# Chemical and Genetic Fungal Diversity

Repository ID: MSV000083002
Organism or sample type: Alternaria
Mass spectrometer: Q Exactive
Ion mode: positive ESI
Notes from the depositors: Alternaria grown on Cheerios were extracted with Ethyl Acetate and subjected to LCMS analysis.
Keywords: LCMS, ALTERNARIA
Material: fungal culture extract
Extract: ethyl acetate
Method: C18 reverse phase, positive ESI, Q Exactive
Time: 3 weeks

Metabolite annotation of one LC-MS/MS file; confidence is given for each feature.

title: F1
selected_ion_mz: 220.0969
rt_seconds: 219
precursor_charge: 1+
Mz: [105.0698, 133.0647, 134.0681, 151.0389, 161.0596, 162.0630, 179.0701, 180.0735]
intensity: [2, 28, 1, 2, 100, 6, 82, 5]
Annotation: Ion formula probably C12H14NO3+. (p = 0.65).
Peak assignments: m/z 133.0647 C9H9O+ (loss of C3H5NO2) | m/z 161.0596 C10H9O2+ (loss of C2H5NO) | m/z 179.0701 C10H11O3+ (loss of C2H3N)

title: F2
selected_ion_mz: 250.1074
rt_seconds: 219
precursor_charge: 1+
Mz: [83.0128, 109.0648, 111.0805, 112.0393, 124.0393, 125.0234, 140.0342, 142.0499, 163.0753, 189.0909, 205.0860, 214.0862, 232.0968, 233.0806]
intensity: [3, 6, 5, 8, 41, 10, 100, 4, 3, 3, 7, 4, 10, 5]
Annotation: C13H16NO4+; most likely C13H15NO4 as [M+H]+. No structure assigned. (p = 0.85).
Peak assignments: m/z 109.0648 C7H9O+ | m/z 111.0805 C7H11O+ | m/z 112.0393 C5H6NO2+ | m/z 124.0393 C6H6NO2+ | m/z 125.0234 C6H5O3+ | m/z 140.0342 C6H6NO3+ | m/z 205.0860 C12H13O3+ (loss of CH3NO) | m/z 214.0862 C13H12NO2+ (loss of 2 H2O) | m/z 232.0968 C13H14NO3+ (loss of H2O) | m/z 233.0806 C13H13O4+ (loss of NH3)
Chance of each structure for C13H15NO4 [M+H]+: 13% Curvupallide C, C=C1NC(=O)C2=C1OC(C=CC=CC)C(O)C2O | 10% C=C1NC(=O)C2(C1=O)C(C=CC)C=CC(O)C2O | 77% other

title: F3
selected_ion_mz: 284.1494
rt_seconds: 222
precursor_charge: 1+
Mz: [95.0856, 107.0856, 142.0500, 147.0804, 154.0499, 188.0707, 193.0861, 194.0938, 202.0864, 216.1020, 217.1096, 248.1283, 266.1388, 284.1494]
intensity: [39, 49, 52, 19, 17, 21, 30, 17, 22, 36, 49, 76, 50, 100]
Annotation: C14H22NO5+; most likely C14H21NO5 as [M+H]+. No structure assigned. (p = 0.98).
Peak assignments: m/z 95.0856 C7H11+ | m/z 107.0856 C8H11+ | m/z 142.0500 C6H8NO3+ | m/z 147.0804 C10H11O+ | m/z 154.0499 C7H8NO3+ | m/z 188.0707 C11H10NO2+ (loss of C3H12O3) | m/z 193.0861 C11H13O3+ (loss of C3H9NO2) | m/z 194.0938 C11H14O3+• | m/z 202.0864 C12H12NO2+ (loss of C2H10O3) | m/z 216.1020 C13H14NO2+ (loss of CH8O3) | m/z 217.1096 C13H15NO2+• | m/z 248.1283 C14H18NO3+ (loss of 2 H2O) | m/z 266.1388 C14H20NO4+ (loss of H2O) | m/z 284.1494 C14H22NO5+ precursor
